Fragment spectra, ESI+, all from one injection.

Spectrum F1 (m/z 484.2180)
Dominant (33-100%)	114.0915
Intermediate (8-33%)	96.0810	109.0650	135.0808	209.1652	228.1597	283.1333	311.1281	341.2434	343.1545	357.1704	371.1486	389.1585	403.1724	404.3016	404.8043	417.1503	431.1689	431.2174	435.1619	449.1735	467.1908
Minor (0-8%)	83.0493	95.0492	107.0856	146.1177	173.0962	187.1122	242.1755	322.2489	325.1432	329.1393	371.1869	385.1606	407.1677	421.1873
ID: Composition C23H34NO10+; not identified further. Confidence 0.95. Retention time: 6.9 min.
Peak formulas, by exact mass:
- 83.0493 = C5H7O+
- 95.0492 = C6H7O+
- 107.0856 = C8H11+
- 109.0650 = C7H9O+
- 135.0808 = C9H11O+
- 173.0962 = C12H13O+
- 187.1122 = C13H15O+
- 228.1597 = C12H22NO3+
- 242.1755 = C13H24NO3+
- 325.1432 = C20H21O4+
- 343.1545 = C20H23O5+
- 357.1704 = C21H25O5+
- 371.1486 = C21H23O6+
- 371.1869 = C22H27O5+
- 389.1585 = C21H25O7+ loss of C2H9NO3
- 421.1873 = C22H29O8+ loss of CH5NO2
- 467.1908 = C23H31O10+ loss of NH3

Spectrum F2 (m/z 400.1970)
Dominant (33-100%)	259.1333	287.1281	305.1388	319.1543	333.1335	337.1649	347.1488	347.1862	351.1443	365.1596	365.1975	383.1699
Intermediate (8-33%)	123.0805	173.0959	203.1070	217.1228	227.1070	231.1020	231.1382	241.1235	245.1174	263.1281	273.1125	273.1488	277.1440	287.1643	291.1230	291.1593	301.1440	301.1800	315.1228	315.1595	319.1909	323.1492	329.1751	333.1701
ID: C19H30NO8+; most likely C19H26O8 as [M+NH4]+. No structure assigned. Confidence 0.96. Retention time: 6.9 min.
Peak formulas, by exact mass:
- 123.0805 = C8H11O+
- 173.0959 = C12H13O+
- 203.1070 = C13H15O2+
- 217.1228 = C14H17O2+
- 231.1382 = C15H19O2+
- 241.1235 = C16H17O2+
- 259.1333 = C16H19O3+
- 263.1281 = C15H19O4+
- 273.1125 = C16H17O4+
- 273.1488 = C17H21O3+
- 277.1440 = C16H21O4+
- 287.1281 = C17H19O4+
- 287.1643 = C18H23O3+
- 291.1230 = C16H19O5+
- 291.1593 = C17H23O4+
- 301.1440 = C18H21O4+ loss of CH9NO4
- 305.1388 = C17H21O5+ loss of C2H9NO3
- 315.1228 = C18H19O5+ loss of CH11NO3
- 319.1543 = C18H23O5+ loss of CH7NO3
- 323.1492 = C17H23O6+ loss of C2H7NO2
- 333.1335 = C18H21O6+ loss of CH9NO2
- 337.1649 = C18H25O6+ loss of CH5NO2
- 347.1488 = C19H23O6+ loss of 2 H2O + NH3
- 351.1443 = C18H23O7+ loss of CH7NO
- 365.1596 = C19H25O7+ loss of H2O + NH3
- 383.1699 = C19H27O8+ loss of NH3

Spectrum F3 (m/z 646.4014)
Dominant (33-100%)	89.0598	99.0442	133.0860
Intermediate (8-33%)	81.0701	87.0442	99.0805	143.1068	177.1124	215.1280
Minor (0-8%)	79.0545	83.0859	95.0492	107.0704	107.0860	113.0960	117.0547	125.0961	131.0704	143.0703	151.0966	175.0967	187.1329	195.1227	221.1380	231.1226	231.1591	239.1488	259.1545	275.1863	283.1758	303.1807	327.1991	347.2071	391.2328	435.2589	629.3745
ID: C29H60NO14+; most likely C29H56O14 as [M+NH4]+. No structure assigned. Class: Carboxylic acids and derivatives. Confidence 0.98. Retention time: 6.9 min.
Peak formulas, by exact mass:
- 81.0701 = C6H9+
- 87.0442 = C4H7O2+
- 89.0598 = C4H9O2+
- 99.0442 = C5H7O2+
- 99.0805 = C6H11O+
- 117.0547 = C5H9O3+
- 133.0860 = C6H13O3+
- 143.1068 = C8H15O2+
- 177.1124 = C8H17O4+
- 187.1329 = C10H19O3+
- 215.1280 = C11H19O4+
- 629.3745 = C29H57O14+ loss of NH3
Ranked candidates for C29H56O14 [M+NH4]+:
- 21% C#CCOCCOCCOCCOCCOCCOCCOCCOCCOCCOCCOCCOCCOCCO
- 79% other

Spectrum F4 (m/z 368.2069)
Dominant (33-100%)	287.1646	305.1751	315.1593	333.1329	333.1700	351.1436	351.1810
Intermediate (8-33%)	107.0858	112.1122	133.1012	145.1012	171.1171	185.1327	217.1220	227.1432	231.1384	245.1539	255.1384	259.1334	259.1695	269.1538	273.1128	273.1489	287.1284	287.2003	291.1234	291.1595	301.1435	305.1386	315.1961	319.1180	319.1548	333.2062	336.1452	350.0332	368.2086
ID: Composition C19H30NO6+; not identified further. Confidence 1.00. Retention time: 6.9 min.
Peak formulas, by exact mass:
- 107.0858 = C8H11+
- 133.1012 = C10H13+
- 145.1012 = C11H13+
- 171.1171 = C13H15+
- 185.1327 = C14H17+
- 217.1220 = C14H17O2+
- 227.1432 = C16H19O+
- 231.1384 = C15H19O2+
- 245.1539 = C16H21O2+
- 255.1384 = C17H19O2+
- 259.1334 = C16H19O3+
- 259.1695 = C17H23O2+
- 269.1538 = C18H21O2+ loss of CH9NO4
- 273.1128 = C16H17O4+ loss of C3H13NO2
- 273.1489 = C17H21O3+ loss of C2H9NO3
- 287.1284 = C17H19O4+ loss of C2H11NO2
- 287.1646 = C18H23O3+ loss of CH7NO3
- 291.1234 = C16H19O5+ loss of C3H11NO
- 291.1595 = C17H23O4+ loss of C2H7NO2
- 301.1435 = C18H21O4+ loss of CH9NO2
- 305.1386 = C17H21O5+ loss of C2H9NO
- 305.1751 = C18H25O4+ loss of CH5NO2
- 315.1593 = C19H23O4+ loss of 2 H2O + NH3
- 319.1548 = C18H23O5+ loss of CH7NO
- 333.1700 = C19H25O5+ loss of H2O + NH3
- 351.1810 = C19H27O6+ loss of NH3
- 368.2086 = C19H30NO6+ precursor

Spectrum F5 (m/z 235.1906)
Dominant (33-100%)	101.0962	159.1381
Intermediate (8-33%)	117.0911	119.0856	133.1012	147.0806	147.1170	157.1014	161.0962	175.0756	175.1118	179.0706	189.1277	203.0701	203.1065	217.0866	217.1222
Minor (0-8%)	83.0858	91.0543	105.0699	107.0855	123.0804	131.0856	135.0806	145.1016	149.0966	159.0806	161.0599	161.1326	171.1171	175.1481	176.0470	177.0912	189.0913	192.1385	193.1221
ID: C12H27O4+; most likely C12H26O4 as [M+H]+. No structure assigned. Confidence 0.91. Retention time: 7.0 min.
Peak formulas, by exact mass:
- 83.0858 = C6H11+
- 91.0543 = C7H7+
- 101.0962 = C6H13O+
- 105.0699 = C8H9+
- 107.0855 = C8H11+
- 117.0911 = C6H13O2+
- 119.0856 = C9H11+
- 123.0804 = C8H11O+
- 133.1012 = C10H13+
- 147.1170 = C11H15+ loss of CH12O4
- 159.1381 = C9H19O2+ loss of C3H8O2

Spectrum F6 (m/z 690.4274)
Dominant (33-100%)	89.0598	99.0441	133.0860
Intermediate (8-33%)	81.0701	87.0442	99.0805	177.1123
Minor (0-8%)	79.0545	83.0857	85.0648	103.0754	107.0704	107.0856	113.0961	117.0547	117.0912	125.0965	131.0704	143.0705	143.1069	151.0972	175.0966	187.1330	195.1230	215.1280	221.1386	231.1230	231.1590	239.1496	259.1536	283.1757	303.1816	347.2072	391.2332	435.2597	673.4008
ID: C31H64NO15+; most likely C31H60O15 as [M+NH4]+. No structure assigned. Class: Organooxygen compounds. Confidence 0.99. Retention time: 7.0 min.
Peak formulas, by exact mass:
- 81.0701 = C6H9+
- 87.0442 = C4H7O2+
- 89.0598 = C4H9O2+
- 99.0441 = C5H7O2+
- 99.0805 = C6H11O+
- 117.0547 = C5H9O3+
- 131.0704 = C6H11O3+
- 133.0860 = C6H13O3+
- 143.1069 = C8H15O2+
- 177.1123 = C8H17O4+
- 187.1330 = C10H19O3+
- 215.1280 = C11H19O4+
- 673.4008 = C31H61O15+ loss of NH3
Ranked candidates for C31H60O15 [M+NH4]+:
- 19% C#CCOCCOCCOCCOCCOCCOCCOCCOCCOCCOCCOCCOCCOCCOCCO
- 6% C=CC(=O)OCCOCCOCCOCCOCCOCCOCCOCCOCCOCCOCCOCCOCCOCC
- 75% other

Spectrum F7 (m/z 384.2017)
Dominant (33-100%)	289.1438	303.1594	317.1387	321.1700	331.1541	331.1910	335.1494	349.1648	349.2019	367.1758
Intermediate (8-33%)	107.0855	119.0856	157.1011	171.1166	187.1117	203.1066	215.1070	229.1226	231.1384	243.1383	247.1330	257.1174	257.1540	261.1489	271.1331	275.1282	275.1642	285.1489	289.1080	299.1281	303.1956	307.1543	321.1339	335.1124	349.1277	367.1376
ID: C19H30NO7+; most likely C19H26O7 as [M+NH4]+. No structure assigned. Confidence 0.97. Retention time: 7.0 min.
Peak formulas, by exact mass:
- 107.0855 = C8H11+
- 119.0856 = C9H11+
- 157.1011 = C12H13+
- 171.1166 = C13H15+
- 187.1117 = C13H15O+
- 203.1066 = C13H15O2+
- 231.1384 = C15H19O2+
- 243.1383 = C16H19O2+
- 247.1330 = C15H19O3+
- 257.1174 = C16H17O3+
- 257.1540 = C17H21O2+
- 261.1489 = C16H21O3+
- 271.1331 = C17H19O3+
- 275.1282 = C16H19O4+
- 275.1642 = C17H23O3+
- 285.1489 = C18H21O3+ loss of CH9NO4
- 289.1080 = C16H17O5+ loss of C3H13NO2
- 289.1438 = C17H21O4+ loss of C2H9NO3
- 299.1281 = C18H19O4+ loss of CH11NO3
- 303.1594 = C18H23O4+ loss of CH7NO3
- 307.1543 = C17H23O5+ loss of C2H7NO2
- 317.1387 = C18H21O5+ loss of CH9NO2
- 321.1339 = C17H21O6+ loss of C2H9NO
- 321.1700 = C18H25O5+ loss of CH5NO2
- 331.1541 = C19H23O5+ loss of 2 H2O + NH3
- 335.1494 = C18H23O6+ loss of CH7NO
- 349.1648 = C19H25O6+ loss of H2O + NH3
- 367.1758 = C19H27O7+ loss of NH3

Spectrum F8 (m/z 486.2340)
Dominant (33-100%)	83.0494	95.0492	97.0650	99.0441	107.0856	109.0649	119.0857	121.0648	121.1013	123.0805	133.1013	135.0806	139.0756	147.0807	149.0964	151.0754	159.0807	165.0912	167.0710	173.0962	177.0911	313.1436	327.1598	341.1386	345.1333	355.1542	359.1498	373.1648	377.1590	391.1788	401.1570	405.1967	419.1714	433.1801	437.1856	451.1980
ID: C23H36NO10+; most likely C23H32O10 as [M+NH4]+. No structure assigned. Confidence 0.96. Retention time: 7.0 min.
Peak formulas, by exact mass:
- 83.0494 = C5H7O+
- 95.0492 = C6H7O+
- 97.0650 = C6H9O+
- 99.0441 = C5H7O2+
- 107.0856 = C8H11+
- 109.0649 = C7H9O+
- 119.0857 = C9H11+
- 121.0648 = C8H9O+
- 121.1013 = C9H13+
- 123.0805 = C8H11O+
- 133.1013 = C10H13+
- 135.0806 = C9H11O+
- 139.0756 = C8H11O2+
- 147.0807 = C10H11O+
- 149.0964 = C10H13O+
- 151.0754 = C9H11O2+
- 159.0807 = C11H11O+
- 165.0912 = C10H13O2+
- 167.0710 = C9H11O3+
- 173.0962 = C12H13O+
- 177.0911 = C11H13O2+
- 327.1598 = C20H23O4+
- 341.1386 = C20H21O5+
- 355.1542 = C21H23O5+
- 359.1498 = C20H23O6+
- 373.1648 = C21H25O6+
- 377.1590 = C20H25O7+
- 419.1714 = C22H27O8+ loss of CH9NO2
- 451.1980 = C23H31O9+ loss of H2O + NH3

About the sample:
Source given for the study: environmental samples
Instrument: Q Exactive
Study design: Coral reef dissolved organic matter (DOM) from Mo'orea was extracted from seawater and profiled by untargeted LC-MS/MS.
Material: seawater DOM (PPL extract)
Setting: coral reef, Mo'orea
Method: Q Exactive LC-MS/MS, PPL extract
Data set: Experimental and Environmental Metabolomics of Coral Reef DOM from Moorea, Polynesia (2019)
